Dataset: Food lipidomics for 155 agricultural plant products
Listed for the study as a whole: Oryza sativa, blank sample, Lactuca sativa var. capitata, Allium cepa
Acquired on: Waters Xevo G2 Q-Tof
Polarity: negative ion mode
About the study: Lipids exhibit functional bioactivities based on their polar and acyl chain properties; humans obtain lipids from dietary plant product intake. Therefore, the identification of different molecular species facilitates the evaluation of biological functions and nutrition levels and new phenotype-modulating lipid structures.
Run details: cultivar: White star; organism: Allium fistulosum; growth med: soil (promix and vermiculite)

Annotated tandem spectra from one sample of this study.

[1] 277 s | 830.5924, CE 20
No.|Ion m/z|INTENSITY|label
1|279.2332|100|C18H31O2-
2|770.5723|71|C43H81NO8P- (C2H4O2 lost)
3|771.5739|31|
4|283.2656|29|C18H35O2-
5|281.2386|25|
6|280.2413|17|
7|281.2556|8|
8|830.5824|5|precursor
9|769.6115|5|
10|282.2520|5|
11|772.5698|4|
12|508.3490|3|
13|307.2822|3|
14|168.0431|3|
15|284.2723|3|
16|768.5675|2|
Result: Head-group and chain ions give phosphatidylcholine: PC 18:0_18:2, C44H84NO8P, [M+HCOO]-.

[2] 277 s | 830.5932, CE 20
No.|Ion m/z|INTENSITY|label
1|279.2313|100|C18H31O2-
2|770.5760|97|
3|283.2631|45|C18H35O2-
4|771.5739|33|C43H82NO8P-•
5|281.2520|17|
6|280.2358|16|
7|772.5581|7|
8|280.1984|6|
9|508.3438|5|C25H51NO7P-
10|490.3292|5|C25H49NO6P-
11|168.0405|3|
12|169.0452|3|
13|772.6181|2|
14|284.2591|2|
Result: Fragments are those of a phosphatidylcholine. Mass fits PC 18:0_18:2, C44H84NO8P, as [M+HCOO]-.

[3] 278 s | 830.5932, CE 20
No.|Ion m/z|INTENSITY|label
1|279.2356|100|
2|770.5746|68|C43H81NO8P- (C2H4O2 lost)
3|771.5824|49|
4|283.2661|46|C18H35O2-
5|280.2318|18|
6|281.2388|13|
7|281.2534|9|
8|772.5936|6|
9|771.6503|6|
10|509.3444|5|C29H49O7-
11|830.5934|4|precursor
12|284.2706|4|
13|282.2523|3|
14|769.5827|3|
15|168.0430|2|
16|488.3104|2|
Result: Lipid: PC 18:0_18:2 (C44H84NO8P, [M+HCOO]-).

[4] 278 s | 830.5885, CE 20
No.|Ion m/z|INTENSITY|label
1|279.2319|100|C18H31O2-
2|770.5698|68|C43H81NO8P- (C2H4O2 lost)
3|771.5771|40|C43H82NO8P-•
4|283.2618|30|
5|280.2318|17|
6|830.5998|15|precursor
7|281.2466|15|C18H33O2-
8|280.2502|10|
9|284.2639|9|
10|772.5682|5|
11|168.0384|3|
12|773.5706|3|
13|772.5123|2|
Result: phosphatidylcholine; PC 36:2; C44H84NO8P; [M+HCOO]-.

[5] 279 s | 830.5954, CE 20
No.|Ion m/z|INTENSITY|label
1|279.2331|100|C18H31O2-
2|770.5692|68|C43H81NO8P- (C2H4O2 lost)
3|771.5695|38|
4|283.2626|31|C18H35O2-
5|280.2336|17|
6|281.2516|16|
7|830.5980|13|precursor
8|772.5880|10|C43H83NO8P- (C2H2O2 lost)
9|284.2690|6|
10|508.3382|4|C25H51NO7P-
Result: Lipid: PC 36:2 (C44H84NO8P, [M+HCOO]-). Sum composition; the individual chains are not resolved.

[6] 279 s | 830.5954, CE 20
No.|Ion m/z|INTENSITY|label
1|279.2327|100|C18H31O2-
2|770.5737|78|C43H81NO8P- (C2H4O2 lost)
3|283.2644|52|C18H35O2-
4|771.5884|37|C44H84O8P- (CHNO2 lost)
5|281.2447|17|
6|280.2387|16|
7|772.5779|12|
8|284.2701|7|
9|508.3533|6|
10|279.3225|5|
11|282.2600|4|
12|772.5024|4|
13|509.3305|3|
14|769.5655|2|
15|308.2713|2|
Result: [M+HCOO]- of PC 18:0_18:2, C44H84NO8P (rule-based lipid annotation).

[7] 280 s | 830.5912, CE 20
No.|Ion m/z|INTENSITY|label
1|279.2327|100|C18H31O2-
2|770.5750|72|
3|771.5756|34|
4|283.2640|28|C18H35O2-
5|281.2471|20|C18H33O2-
6|280.2352|14|
7|284.2601|6|C17H34NO2-
8|772.5723|5|
9|772.6345|4|
10|293.1733|4|
11|508.3402|3|
12|279.3429|2|
Result: phosphatidylcholine; PC 36:2; C44H84NO8P; [M+HCOO]-. Only the total of carbons and double bonds is known.

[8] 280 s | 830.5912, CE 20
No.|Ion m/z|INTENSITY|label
1|279.2337|100|C18H31O2-
2|770.5728|67|C43H81NO8P- (C2H4O2 lost)
3|771.5704|46|
4|283.2617|38|
5|281.2482|21|C18H33O2-
6|280.2278|17|C17H30NO2-
7|770.7068|9|
8|830.5852|9|precursor
9|284.2711|8|
10|281.8506|5|
11|508.3365|5|
12|263.2274|4|
13|282.2635|4|
14|772.5475|3|
15|490.3425|3|
Result: Fragments are those of a phosphatidylcholine. Mass fits PC 36:2, C44H84NO8P, as [M+HCOO]-.

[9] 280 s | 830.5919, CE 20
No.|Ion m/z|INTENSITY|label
1|279.2350|100|C18H31O2-
2|770.5729|64|C43H81NO8P- (C2H4O2 lost)
3|280.2306|31|
4|771.5833|20|
5|283.2644|13|C18H35O2-
6|281.2478|10|C18H33O2-
7|771.7782|8|
8|772.5964|8|
9|768.5433|7|
10|771.5307|6|
11|284.2690|5|
12|162.8809|5|
13|830.6024|3|
14|508.3399|2|
Result: phosphatidylcholine; PC 36:2; C44H84NO8P; [M+HCOO]-.

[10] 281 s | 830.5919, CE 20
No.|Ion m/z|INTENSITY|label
1|279.2333|100|C18H31O2-
2|771.5620|60|
3|770.5683|53|C43H81NO8P- (C2H4O2 lost)
4|283.2585|23|
5|280.2320|17|
6|281.2542|11|
7|772.5861|7|C43H83NO8P- (C2H2O2 lost)
8|281.2391|7|
9|508.3499|7|
10|284.2688|6|
11|282.2487|5|
12|212.9749|4|
13|285.1862|3|
14|771.6959|3|
Result: Ion C45H85NO10P-, likely [M+HCOO]- of C44H84NO8P; structure open. Likely class: Glycerophospholipids. Estimated probability 0.95.

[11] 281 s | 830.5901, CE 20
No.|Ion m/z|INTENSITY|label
1|279.2317|100|C18H31O2-
2|770.5734|59|C43H81NO8P- (C2H4O2 lost)
3|283.2617|32|
4|771.5713|29|
5|281.2484|16|C18H33O2-
6|830.6005|10|precursor
7|280.2332|9|
8|255.2274|9|
9|772.5551|8|C42H79NO9P- (C3H6O lost)
10|224.0701|7|
11|110.9906|5|
12|284.2619|3|
13|506.3182|3|
14|769.5450|2|
15|508.3486|2|
16|347.0399|2|
Result: Lipid: PC 36:2 (C44H84NO8P, [M+HCOO]-).

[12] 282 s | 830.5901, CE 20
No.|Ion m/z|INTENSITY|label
1|279.2334|100|C18H31O2-
2|770.5735|91|C43H81NO8P- (C2H4O2 lost)
3|283.2673|38|
4|280.2309|38|
5|771.5525|34|C43H80O9P- (C2H5NO lost)
6|771.6008|24|
7|281.2479|19|C18H33O2-
8|284.2621|18|
9|771.7878|18|
10|830.6024|12|
11|508.3394|10|C25H51NO7P-
12|772.5708|10|
13|490.1274|10|
14|281.2304|9|
15|770.4482|7|
16|773.5331|5|C42H78O10P- (C3H7N lost)
17|577.2601|5|
18|769.5709|4|
Result: phosphatidylcholine; PC 36:2; C44H84NO8P; [M+HCOO]-. Sum composition; the individual chains are not resolved.

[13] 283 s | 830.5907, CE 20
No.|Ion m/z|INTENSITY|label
1|279.2332|100|C18H31O2-
2|770.5742|75|C43H81NO8P- (C2H4O2 lost)
3|771.5746|44|C43H82NO8P-•
4|283.2708|23|
5|277.2025|16|C14H29O5-
6|279.3249|15|
7|281.2563|7|
8|508.3474|6|
9|830.5939|6|precursor
10|280.2262|6|C17H30NO2-
11|280.2411|4|
12|283.2465|4|
13|284.2722|4|
14|282.2574|4|
15|398.4008|4|
16|278.2229|4|
17|798.4971|4|
18|282.2397|3|
Result: Ion C45H85NO10P-, likely [M+HCOO]- of C44H84NO8P; structure open. Likely class: Glycerophospholipids. Estimated probability 0.97.

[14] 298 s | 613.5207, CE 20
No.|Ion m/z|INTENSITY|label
1|493.4645|100|C32H61O3-
2|494.4662|37|
3|496.4619|11|C35H60O-•
4|495.4498|11|
5|495.4961|3|
6|494.3949|2|
Result: Ion C40H69O4-, likely [M-H]- of C40H70O4; structure open. Estimated probability 0.96.

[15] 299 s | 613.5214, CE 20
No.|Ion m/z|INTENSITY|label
1|493.4647|100|C32H61O3-
2|494.4612|16|
3|495.4741|5|
4|449.4755|3|
5|493.7351|3|
6|494.5062|2|
Result: Ion C40H69O4-, likely [M-H]- of C40H70O4; structure open. Estimated probability 0.96.

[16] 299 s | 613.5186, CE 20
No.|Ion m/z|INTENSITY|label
1|493.4653|100|C32H61O3-
2|494.4651|34|
3|495.4780|15|C32H63O3-
Result: Ion C40H69O4-, likely [M-H]- of C40H70O4; structure open. Estimated probability 0.97.

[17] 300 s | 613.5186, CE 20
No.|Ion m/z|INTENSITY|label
1|493.4625|100|C32H61O3-
2|494.4676|52|
3|495.4683|6|
4|493.7440|2|
5|496.4750|2|
Result: Ion C40H69O4-, likely [M-H]- of C40H70O4; structure open. Estimated probability 0.97.

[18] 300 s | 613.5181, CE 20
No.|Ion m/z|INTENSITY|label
1|493.4648|100|C32H61O3-
2|494.4644|37|
3|495.4544|10|C35H59O-
Result: Ion C40H69O4-, likely [M-H]- of C40H70O4; structure open. Estimated probability 0.97.

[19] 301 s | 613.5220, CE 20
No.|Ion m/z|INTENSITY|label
1|493.4656|100|C32H61O3-
2|494.4705|25|
3|495.4698|5|
4|485.5421|3|
5|494.4331|3|
Result: Ion C40H69O4-, likely [M-H]- of C40H70O4; structure open. Estimated probability 0.97.

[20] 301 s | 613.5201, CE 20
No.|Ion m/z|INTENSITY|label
1|493.4596|100|C32H61O3-
2|494.4668|37|
3|155.1487|3|
Result: Ion C40H69O4-, likely [M-H]- of C40H70O4; structure open. Estimated probability 0.97.

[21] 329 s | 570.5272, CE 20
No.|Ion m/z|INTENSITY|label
1|570.5290|100|precursor
2|450.4678|19|C30H60NO-
3|451.4781|3|
4|125.0262|1|
5|106.0469|1|
6|451.4504|1|C30H59O2-
Result: The ion is C38H68NO2-. Likely class: Phenols. Estimated probability 0.98.

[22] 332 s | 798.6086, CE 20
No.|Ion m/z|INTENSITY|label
1|279.2336|100|C18H31O2-
2|798.6061|41|precursor
3|339.3292|18|C22H43O2-
4|280.2381|18|
5|536.3680|7|C27H55NO7P-
6|340.3320|6|
7|339.3481|5|
8|786.2785|5|
9|140.0071|4|
10|196.0372|3|
11|333.4132|2|
Result: Ion C45H85NO8P-, likely [M-H]- of C45H86NO8P; structure open. Likely class: Glycerophospholipids. Estimated probability 0.99.

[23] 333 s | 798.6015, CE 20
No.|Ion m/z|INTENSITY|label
1|279.2319|100|C18H31O2-
2|339.3298|28|
3|280.2361|23|
4|340.3290|7|
5|536.8345|6|
Result: phosphatidylethanolamine; PE 18:2_22:0; C45H86NO8P; [M-H]-. Double-bond positions are not determined.

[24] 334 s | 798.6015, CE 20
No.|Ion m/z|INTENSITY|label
1|279.2317|100|C18H31O2-
2|798.6033|53|precursor
3|339.3280|25|C22H43O2-
4|280.2402|11|
5|280.2127|10|C13H30NO5-
6|339.2724|6|
7|340.3240|6|C21H42NO2-
8|536.3589|5|
9|196.0424|4|
Result: Ion C45H85NO8P-, likely [M-H]- of C45H86NO8P; structure open. Likely class: Glycerophospholipids. Estimated probability 0.98.

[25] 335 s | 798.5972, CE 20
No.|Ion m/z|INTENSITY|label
1|279.2327|100|C18H31O2-
2|339.3311|51|
3|280.2432|28|
4|537.3901|11|C28H58O7P-
5|140.0092|9|
6|286.2787|5|
7|340.3370|4|
8|280.2218|4|
9|178.8786|4|
10|340.3115|3|
11|279.3041|3|
12|197.0305|3|
13|279.3282|3|
14|281.2395|2|
15|536.3538|2|
Result: Ion C45H85NO8P-, likely [M-H]- of C45H86NO8P; structure open. Likely class: Glycerophospholipids. Estimated probability 0.97.

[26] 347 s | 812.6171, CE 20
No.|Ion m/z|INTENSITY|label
1|279.2328|100|C18H31O2-
2|812.6172|35|precursor
3|353.3398|19|C23H45O2-
4|354.3507|15|
5|280.2338|11|
6|281.3318|5|
7|140.0115|3|
8|354.3256|3|
9|550.3887|3|
10|196.0372|2|
11|281.2301|2|
12|551.3856|2|
Result: phosphatidylethanolamine; PE 18:2_23:0; C46H88NO8P; [M-H]-.

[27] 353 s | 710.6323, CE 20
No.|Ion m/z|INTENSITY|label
1|664.6216|100|C42H82NO4- (CH2O2 lost)
2|665.6351|63|
3|422.4066|55|
4|410.3845|44|
5|111.0458|40|C6H7O2-
6|367.3708|37|
7|423.4115|34|
8|367.3477|28|
9|366.3851|26|
10|265.2061|23|C16H27NO2-•
11|632.6259|22|
12|265.2196|13|
13|387.3588|13|
14|142.0032|12|
15|408.3872|11|C26H50NO2-
16|380.4010|10|
17|412.4030|10|
18|628.6202|10|C39H82NO4- (C4H2O2 lost)
Result: The ion is C43H84NO6-. Likely class: Sphingolipids. Estimated probability 0.99.

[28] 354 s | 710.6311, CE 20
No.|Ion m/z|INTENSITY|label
1|664.6271|100|C42H82NO4- (CH2O2 lost)
2|665.6288|30|
3|253.2207|19|
4|408.3778|18|
5|666.6309|14|
6|632.6187|10|
7|410.4016|9|C26H52NO2-
8|404.4004|7|
9|367.3681|7|
10|422.4037|6|C27H52NO2-
11|266.2144|6|C16H28NO2-
12|630.6265|4|
13|265.2152|4|C17H29O2-
14|265.2289|4|
15|367.3422|4|
16|101.0308|4|
17|423.3831|4|C27H51O3-
18|598.6129|4|C38H80NO3-
Result: The ion is C43H84NO6-. Likely class: Sphingolipids. Estimated probability 1.00.

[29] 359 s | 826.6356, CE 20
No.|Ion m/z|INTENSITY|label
1|279.2329|100|C18H31O2-
2|826.6300|56|precursor
3|367.3563|48|C24H47O2-
4|280.2389|18|
5|368.3641|11|
6|564.4052|10|C29H59NO7P-
7|140.0124|3|
8|565.4039|2|
9|564.3565|2|
10|196.0392|2|
Result: Fragments are those of a phosphatidylethanolamine. Mass fits PE 18:2_24:0, C47H90NO8P, as [M-H]-.
